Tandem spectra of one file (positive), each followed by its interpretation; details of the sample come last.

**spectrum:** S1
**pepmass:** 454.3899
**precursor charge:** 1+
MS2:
58.0658 (9.5); 81.0705 (9.1) (C6H9+); 95.0859 (9.0) (C7H11+); 109.1016 (8.2) (C8H13+); 159.1169 (9.9) (C12H15+); 213.1644 (6.4) (C16H21+); 255.2106 (7.9); 365.3199 (13.9) (C27H41+ (H11NO4 lost)); 383.3306 (100.0) (C27H43O+ (H9NO3 lost)); 401.3413 (48.8) (C27H45O2+ (2 H2O + NH3 lost))
-> The ion is C27H52NO4+. Likely class: Steroids and steroid derivatives. tR 5.0 min.

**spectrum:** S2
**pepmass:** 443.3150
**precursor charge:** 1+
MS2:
81.0703 (45.1) (C6H9+); 95.0860 (69.2) (C7H11+); 107.0860 (35.5) (C8H11+); 109.1014 (54.0) (C8H13+); 121.1015 (56.8) (C9H13+); 135.1165 (37.1) (C10H15+); 151.0754 (100.0) (C9H11O2+); 165.0911 (77.9) (C10H13O2+); 191.1794 (36.5) (C14H23+); 443.3146 (52.1) (C28H43O4+ precursor)
-> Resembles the [M+H-2H2O]+ spectrum of Obeticholic acid (CCC1C(O)C2C3CCC(C(C)CCC(=O)O)C3(C)CCC2C2(C)CCC(O)CC12, m/z 385.3101); the precursor differs by +C2H2O2. That gives C28H43O4+. The formula is firmer than the structure. tR 5.1 min.

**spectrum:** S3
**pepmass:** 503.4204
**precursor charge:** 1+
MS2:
86.0969 (22.4) (C5H12N+); 128.1071 (30.1) (C7H14NO+); 145.1336 (100.0) (C7H17N2O+); 147.1166 (2.5); 227.1781 (2.3); 323.2720 (3.7); 341.2828 (2.6); 485.3291 (3.5); 485.4099 (60.3) (C31H53N2O2+ (H2O lost)); 503.4189 (29.0) (C31H55N2O3+ precursor)
-> C31H55N2O3+; most likely C31H54N2O3 as [M+H]+. No structure assigned. Likely class: Steroids and steroid derivatives. tR 5.1 min.
Structure candidates for C31H54N2O3 [M+H]+, most likely first: CC(=O)NCCCCCNC(=O)CCC(C)C1CCC2C3CCC4CC(O)CCC4(C)C3CCC12C (in silico) 0.20; other 0.80

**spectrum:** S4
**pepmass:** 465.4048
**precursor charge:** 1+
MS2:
72.0451 (3.0); 84.0815 (2.8); 86.0970 (7.7) (C5H12N+); 126.0918 (2.1); 128.1071 (30.7) (C7H14NO+); 145.1336 (18.6) (C7H17N2O+); 187.1442 (100.0) (C9H19N2O2+); 465.4057 (4.5) (C28H53N2O3+ precursor)
-> Level 4: C28H52N2O3 | [M+H]+. tR 5.1 min.

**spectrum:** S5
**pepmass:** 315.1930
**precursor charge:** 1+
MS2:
81.0709 (6.2) (C6H9+); 93.0710 (3.1) (C7H9+); 95.0859 (4.6) (C7H11+); 107.0859 (3.9) (C8H11+); 109.0652 (3.1) (C7H9O+); 117.0703 (3.0) (C9H9+); 121.1015 (3.8) (C9H13+); 187.1122 (11.7) (C13H15O+); 273.9275 (3.3); 315.1942 (100.0) (C18H28NaO3+ precursor)
-> The ion is C18H28NaO3+. Another ion of the same compound would help confirm this. tR 5.2 min.

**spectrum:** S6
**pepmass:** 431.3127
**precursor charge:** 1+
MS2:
81.0704 (14.7) (C6H9+); 106.0502 (38.9) (C3H8NO3+); 116.0343 (14.0) (C4H6NO3+); 145.0609 (100.0) (C5H9N2O3+); 280.2631 (13.4) (C18H34NO+); 298.2744 (16.5) (C18H36NO2+); 326.2701 (16.5) (C19H36NO3+); 395.2932 (19.5); 413.3021 (25.9) (C22H41N2O5+ (H2O lost)); 431.3147 (19.1) (C22H43N2O6+ precursor)
-> C22H43N2O6+; most likely C22H42N2O6 as [M+H]+. No structure assigned. Likely class: Carboxylic acids and derivatives. tR 5.3 min.

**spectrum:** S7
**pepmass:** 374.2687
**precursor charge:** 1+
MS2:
81.0705 (11.0) (C6H9+); 95.0862 (10.2) (C7H11+); 107.0496 (9.3) (C7H7O+); 121.1015 (8.7) (C9H13+); 123.0443 (94.9) (C7H7O2+); 149.0593 (17.7) (C9H9O2+); 163.0751 (23.5) (C10H11O2+); 301.1798 (25.6) (C19H25O3+ (C4H11N lost)); 333.1495 (18.7); 374.2698 (100.0) (C23H36NO3+ precursor)
-> The ion is C23H36NO3+. tR 5.3 min.

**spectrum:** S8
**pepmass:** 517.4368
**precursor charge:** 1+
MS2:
69.0707 (5.7) (C5H9+); 86.0606 (5.9) (C4H8NO+); 86.0970 (41.2) (C5H12N+); 95.0858 (4.7) (C7H11+); 142.1226 (37.3) (C8H16NO+); 147.1171 (4.9) (C11H15+); 159.1491 (100.0) (C8H19N2O+); 499.3600 (4.5); 499.4274 (55.0) (C32H55N2O2+ (H2O lost)); 517.4354 (31.4) (C32H57N2O3+ precursor)
-> C32H57N2O3+; most likely C32H56N2O3 as [M+H]+. No structure assigned. Likely class: Steroids and steroid derivatives. tR 5.3 min.
Structure candidates for C32H56N2O3 [M+H]+, most likely first: CCC(=O)NCCCCCNC(=O)CCC(C)C1CCC2C3CCC4CC(O)CCC4(C)C3CCC12C (in silico) 0.14; COC1CCC2(C)C(CCC3C2CCC2(C)C(C(C)CCC(=O)NCCCCCNC(C)=O)CCC32)C1 (in silico) 0.03; other 0.83

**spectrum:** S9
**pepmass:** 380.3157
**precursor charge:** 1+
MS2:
58.0659 (10.2) (C3H8N+); 60.0452 (71.8) (C2H6NO+); 67.0549 (3.9); 81.0340 (3.3); 81.0704 (4.2) (C6H9+); 95.0860 (4.7) (C7H11+); 102.0553 (100.0) (C4H8NO2+); 303.2688 (3.7); 320.2943 (3.8); 380.3162 (8.4) (C23H42NO3+ precursor)
-> The ion is C23H42NO3+. tR 5.3 min.

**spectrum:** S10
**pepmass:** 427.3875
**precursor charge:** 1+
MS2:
72.0452 (5.4) (C3H6NO+); 81.0706 (8.4) (C6H9+); 86.0969 (44.5) (C5H12N+); 95.0863 (5.1) (C7H11+); 128.1070 (36.5) (C7H14NO+); 145.1335 (100.0) (C7H17N2O+); 151.0760 (14.5) (C9H11O2+); 350.3427 (5.6) (C23H44NO+ (C2H7NO2 lost)); 409.3204 (5.5); 409.3796 (62.5) (C25H49N2O2+ (H2O lost))
-> C25H51N2O3+; most likely C25H50N2O3 as [M+H]+. No structure assigned. tR 5.3 min.
Structure candidates for C25H50N2O3 [M+H]+, most likely first: CCCCCCC(O)CCCCCCCCCCC(=O)NCCCCCNC(C)=O (in silico) 0.13; other 0.87

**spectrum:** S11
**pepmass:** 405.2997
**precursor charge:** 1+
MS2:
145.1013 (48.2) (C11H13+); 149.1325 (18.0) (C11H17+); 213.1643 (14.9) (C16H21+); 215.1793 (17.0) (C16H23+); 309.2576 (100.0) (C23H33+ (C2H8O4 lost)); 337.2519 (25.0) (C24H33O+ (CH8O3 lost)); 355.2631 (63.7) (C24H35O2+ (CH6O2 lost)); 369.2791 (21.5) (C25H37O2+ (2 H2O lost)); 373.2737 (28.7) (C24H37O3+ (CH4O lost)); 405.3056 (11.7)
-> [M+H]+ of methyl (3alpha)-3-hydroxy-12-oxocholan-24-oate (C25H40O4); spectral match. COC(=O)CCC(C)C1CCC2C3CCC4CC(O)CCC4(C)C3CC(=O)C12C. Compound class: Lipids and lipid-like molecules / Steroids and steroid derivatives. tR 5.4 min.

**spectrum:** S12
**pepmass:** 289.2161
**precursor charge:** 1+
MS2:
81.0704 (16.5) (C6H9+); 93.0704 (16.4) (C7H9+); 95.0860 (19.4) (C7H11+); 121.1014 (29.7) (C9H13+); 133.1012 (20.8) (C10H13+); 135.1169 (23.4) (C10H15+); 147.1168 (25.4) (C11H15+); 161.1324 (17.6) (C12H17+); 175.1482 (34.4) (C13H19+); 289.2161 (100.0) (C19H29O2+ precursor)
-> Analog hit: FA 20:4;O | [M+H-H2O]+ | delta -14.0157 | -CH2. That gives C19H29O2+. The formula is firmer than the structure. tR 5.6 min.

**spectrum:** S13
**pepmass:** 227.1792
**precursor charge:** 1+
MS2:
119.0857 (5.1) (C9H11+); 131.0857 (8.7) (C10H11+ (C7H12 lost)); 133.1013 (6.7) (C10H13+ (C7H10 lost)); 145.1012 (13.2) (C11H13+ (C6H10 lost)); 157.1012 (7.8) (C12H13+ (C5H10 lost)); 159.1168 (6.0) (C12H15+ (C5H8 lost)); 171.1168 (19.2) (C13H15+ (C4H8 lost)); 185.1326 (14.7) (C14H17+ (C3H6 lost)); 199.1481 (4.6) (C15H19+ (C2H4 lost)); 227.1794 (100.0) (C17H23+ precursor)
-> The ion is C17H23+. tR 5.6 min.

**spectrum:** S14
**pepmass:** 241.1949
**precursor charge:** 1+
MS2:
95.0860 (5.2) (C7H11+); 131.0857 (6.4) (C10H11+); 133.1012 (4.4) (C10H13+); 145.1012 (13.2) (C11H13+ (C7H12 lost)); 147.1169 (5.1) (C11H15+ (C7H10 lost)); 159.1168 (9.5) (C12H15+ (C6H10 lost)); 171.1168 (7.0) (C13H15+ (C5H10 lost)); 185.1326 (17.1) (C14H17+ (C4H8 lost)); 199.1482 (11.0) (C15H19+ (C3H6 lost)); 241.1951 (100.0) (C18H25+ precursor)
-> The ion is C18H25+. tR 5.6 min.

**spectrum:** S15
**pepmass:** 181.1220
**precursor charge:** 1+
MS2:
81.0704 (5.2) (C6H9+); 93.0703 (15.7) (C7H9+ (C4H8O2 lost)); 107.0859 (7.5) (C8H11+ (C3H6O2 lost)); 116.9721 (6.2); 119.0858 (8.0) (C9H11+ (C2H6O2 lost)); 121.1014 (100.0) (C9H13+ (C2H4O2 lost)); 135.1169 (11.0) (C10H15+ (CH2O2 lost)); 145.1012 (6.7) (C11H13+ (2 H2O lost)); 163.1117 (21.7) (C11H15O+ (H2O lost)); 181.1220 (8.1) (C11H17O2+ precursor)
-> The ion is C11H17O2+. tR 5.6 min.

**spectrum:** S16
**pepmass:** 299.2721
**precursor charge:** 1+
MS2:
81.0705 (26.2) (C6H9+); 95.0860 (39.7) (C7H11+); 107.0859 (21.7) (C8H11+); 109.1016 (26.4) (C8H13+); 135.1169 (33.5) (C10H15+); 149.1326 (36.8) (C11H17+); 163.1482 (18.6) (C12H19+); 189.1639 (21.4) (C14H21+); 203.1797 (18.6) (C15H23+ (C7H12 lost)); 299.2729 (100.0) (C22H35+ precursor)
-> The ion is C22H35+. tR 5.6 min.

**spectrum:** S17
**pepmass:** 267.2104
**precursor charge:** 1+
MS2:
57.0707 (7.9) (C4H9+); 67.0550 (8.3) (C5H7+); 81.0704 (12.8) (C6H9+); 95.0860 (14.2) (C7H11+); 109.1015 (10.2) (C8H13+); 135.1170 (7.9) (C10H15+); 157.1010 (12.2) (C12H13+); 171.1169 (9.2) (C13H15+ (C7H12 lost)); 185.1329 (9.1) (C14H17+ (C6H10 lost)); 267.2112 (100.0) (C20H27+ precursor)
-> The ion is C20H27+. tR 5.7 min.

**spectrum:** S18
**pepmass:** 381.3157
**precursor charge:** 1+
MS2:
81.0706 (16.1) (C6H9+); 93.0703 (11.0) (C7H9+); 95.0859 (15.9) (C7H11+); 109.1013 (15.1) (C8H13+); 135.1169 (10.0) (C10H15+); 241.1949 (12.0) (C18H25+); 255.2112 (17.7) (C19H27+); 283.2406 (12.1); 363.3040 (37.3) (C27H39+ (H2O lost)); 381.3150 (100.0) (C27H41O+ precursor)
-> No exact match. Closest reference: 22R-hydroxycholesterol (LMST01010086), CC(C)CCC(O)C(C)C1CCC2C3CC=C4CC(O)CCC4(C)C3CCC12C ([M+H-H2O]+ 385.3465), shifted by -4.0313 (-H4). That gives C27H41O+. The scaffold is a hypothesis. tR 5.7 min.

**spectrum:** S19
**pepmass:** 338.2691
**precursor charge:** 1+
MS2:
60.0452 (27.4) (C2H6NO+); 67.0550 (21.9) (C5H7+); 81.0705 (30.1) (C6H9+); 95.0860 (33.4) (C7H11+); 109.1016 (13.1) (C8H13+); 166.1591 (21.3) (C11H20N+); 236.2374 (61.5) (C16H30N+); 278.2484 (10.3) (C18H32NO+ (C2H4O2 lost)); 296.2582 (30.3) (C18H34NO2+ (C2H2O lost)); 338.2687 (100.0) (C20H36NO3+ precursor)
-> The ion is C20H36NO3+. tR 5.7 min.

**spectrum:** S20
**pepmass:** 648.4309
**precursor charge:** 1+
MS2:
71.0862 (26.5) (C5H11+); 85.1017 (12.9) (C6H13+); 87.0446 (46.3) (C4H7O2+); 89.0602 (13.7) (C4H9O2+); 103.0394 (100.0) (C4H7O3+); 121.0651 (11.0) (C8H9O+); 131.0703 (15.7) (C6H11O3+); 133.0859 (11.8) (C6H13O3+); 247.2054 (12.8) (C17H27O+); 291.2313 (13.6) (C19H31O2+)
-> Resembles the [M+NH4]+ spectrum of Nonoxynol-9 (CCCCCCCCCc1ccc(OCCOCCOCCOCCOCCOCCOCCOCCOCCO)cc1, m/z 634.4525); the precursor differs by +O -H2. That gives C33H58O11 ([M+NH4]+). The formula is firmer than the structure. tR 5.7 min.

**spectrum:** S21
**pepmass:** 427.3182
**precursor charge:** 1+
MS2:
81.0706 (5.8) (C6H9+); 95.0860 (7.0) (C7H11+); 107.0857 (3.9) (C8H11+); 109.1018 (4.2) (C8H13+); 121.1014 (5.2) (C9H13+); 135.1171 (8.1) (C10H15+); 149.0963 (4.8) (C10H13O+); 151.0754 (48.3) (C9H11O2+); 191.1064 (11.5) (C12H15O2+); 427.3187 (100.0) (C28H43O3+ precursor)
-> The ion is C28H43O3+. Likely class: Prenol lipids. tR 5.7 min.
Structure candidates for C28H42O3 [M+H]+, most likely first: 13'-Hydroxy-gamma-tocotrienol, CC(=CCCC(C)=CCCC(C)=CCCC1(C)CCc2cc(O)c(C)c(C)c2O1)CO 0.17; other 0.83

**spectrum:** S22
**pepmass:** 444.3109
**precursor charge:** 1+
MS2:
81.0703 (13.1) (C6H9+); 95.0858 (9.7) (C7H11+); 109.1016 (7.6) (C8H13+); 136.0757 (79.3) (C8H10NO+); 147.0447 (6.2) (C9H7O2+); 165.0548 (59.3) (C9H9O3+); 165.0911 (32.0) (C10H13O2+); 182.0814 (100.0) (C9H12NO3+); 205.1227 (7.1); 426.3461 (8.0)
-> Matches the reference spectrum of FA 18:2 amide of tyrosine: C27H41NO4, ion [M+H]+. Compound class: N-acyl amide. tR 5.9 min.

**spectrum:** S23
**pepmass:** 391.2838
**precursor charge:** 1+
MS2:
71.0861 (20.0) (C5H11+); 95.0865 (11.2) (C7H11+); 137.0598 (59.6) (C8H9O2+); 149.0234 (100.0) (C8H5O3+); 177.0909 (58.5) (C11H13O2+); 191.1069 (23.5) (C12H15O2+); 309.2566 (10.6); 355.2644 (10.4) (C24H35O2+ (2 H2O lost)); 373.2718 (15.6); 391.2822 (23.1) (C24H39O4+ precursor)
-> The ion is C24H39O4+. tR 5.9 min.

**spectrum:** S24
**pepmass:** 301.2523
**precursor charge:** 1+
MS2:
67.0549 (23.7) (C5H7+); 81.0342 (20.0); 81.0705 (28.0) (C6H9+); 95.0860 (29.5) (C7H11+); 119.0857 (16.5) (C9H11+); 121.1014 (19.7) (C9H13+); 131.0856 (18.0) (C10H11+); 145.1012 (19.0) (C11H13+); 283.2422 (41.1) (C21H31+ (H2O lost)); 301.2522 (100.0) (C21H33O+ precursor)
-> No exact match. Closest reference: 22R-hydroxycholesterol (LMST01010086), CC(C)CCC(O)C(C)C1CCC2C3CC=C4CC(O)CCC4(C)C3CCC12C ([M+H-H2O]+ 385.3465), shifted by -84.0939 (-C6H12). Ion formula C21H33O+. The link is tentative. tR 5.9 min.

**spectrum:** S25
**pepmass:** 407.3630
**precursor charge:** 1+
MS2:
69.0706 (4.3) (C5H9+); 72.0449 (5.8) (C3H6NO+); 86.0970 (47.2) (C5H12N+); 109.1016 (3.2); 128.1071 (43.4) (C7H14NO+); 145.1336 (100.0) (C7H17N2O+); 169.0257 (5.3); 348.3262 (4.6) (C23H42NO+ (C2H5NO lost)); 365.3524 (4.3) (C23H45N2O+ (C2H2O lost)); 407.3645 (30.1) (C25H47N2O2+ precursor)
-> C25H47N2O2+; most likely C25H46N2O2 as [M+H]+. No structure assigned. Likely class: Carboximidic acids and derivatives. tR 6.0 min.

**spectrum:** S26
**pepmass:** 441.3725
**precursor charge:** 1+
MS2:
81.0705 (9.5) (C6H9+); 95.0860 (20.4) (C7H11+); 107.0858 (9.3) (C8H11+); 109.1014 (17.0) (C8H13+); 121.1013 (7.6) (C9H13+); 135.1167 (10.3) (C10H15+); 165.0910 (100.0) (C10H13O2+); 175.1483 (7.6) (C13H19+); 203.1794 (7.6) (C15H23+); 423.3635 (7.4) (C30H47O+ (H2O lost))
-> The ion is C30H49O2+. tR 6.0 min.

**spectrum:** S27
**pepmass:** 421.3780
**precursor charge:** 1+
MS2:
69.0704 (5.0) (C5H9+); 81.0703 (6.5) (C6H9+); 86.0606 (8.8) (C4H8NO+); 86.0970 (76.6) (C5H12N+); 142.1226 (39.7) (C8H16NO+); 159.1492 (100.0) (C8H19N2O+); 165.0909 (8.7) (C10H13O2+); 348.3249 (7.0) (C23H42NO+ (C3H7NO lost)); 365.3523 (14.4) (C23H45N2O+ (C3H4O lost)); 421.3795 (22.8) (C26H49N2O2+ precursor)
-> C26H49N2O2+; most likely C26H48N2O2 as [M+H]+. No structure assigned. tR 6.1 min.

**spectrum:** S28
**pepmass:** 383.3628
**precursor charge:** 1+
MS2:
57.0707 (2.8); 69.0706 (3.9); 72.0451 (3.5); 86.0970 (49.3) (C5H12N+); 95.0860 (3.9); 128.1071 (46.8) (C7H14NO+); 145.1336 (100.0) (C7H17N2O+); 324.3261 (6.6) (C21H42NO+ (C2H5NO lost)); 341.3531 (6.0) (C21H45N2O+ (C2H2O lost)); 383.3636 (44.5) (C23H47N2O2+ precursor)
-> C23H47N2O2+; most likely C23H46N2O2 as [M+H]+. No structure assigned. tR 6.1 min.
Structure candidates for C23H46N2O2 [M+H]+, most likely first: CCCCCCCCCCCCCCCC(=O)NCCCCCNC(C)=O (in silico) 0.19; other 0.81

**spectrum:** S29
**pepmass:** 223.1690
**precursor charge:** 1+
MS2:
67.0549 (42.7) (C5H7+); 81.0704 (74.5) (C6H9+); 93.0704 (20.1) (C7H9+); 95.0860 (100.0) (C7H11+); 107.0859 (28.7) (C8H11+); 109.1015 (51.1) (C8H13+); 121.1014 (27.5) (C9H13+); 163.1481 (29.3) (C12H19+ (C2H4O2 lost)); 187.1479 (25.0) (C14H19+ (2 H2O lost)); 223.1690 (34.2) (C14H23O2+ precursor)
-> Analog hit: FA 18:3 | [M+H]+ | delta -56.0626 | -C4H8. Formula C14H22O2, [M+H]+. Reads as C4H8 fewer (shorter chain). Treat the relationship as a lead only. tR 6.2 min.

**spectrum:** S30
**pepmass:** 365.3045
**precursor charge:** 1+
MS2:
67.0549 (68.5) (C5H7+); 69.0706 (34.9) (C5H9+); 81.0705 (95.8) (C6H9+); 83.0862 (36.3) (C6H11+); 93.0705 (42.0) (C7H9+); 95.0860 (100.0) (C7H11+); 109.1015 (58.9) (C8H13+); 121.1014 (59.9) (C9H13+); 135.1170 (39.8) (C10H15+); 365.3018 (40.4) (C23H41O3+ precursor)
-> The ion is C23H41O3+. tR 6.3 min.

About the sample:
Sample origin: Homo sapiens
MS platform: Q Exactive
Method: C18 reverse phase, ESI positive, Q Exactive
Treatment: anti-inflammatory diet
Material: feces
Clinical group: rheumatoid arthritis
Time: visit T3
Extract: methanol-water (1:1)
Data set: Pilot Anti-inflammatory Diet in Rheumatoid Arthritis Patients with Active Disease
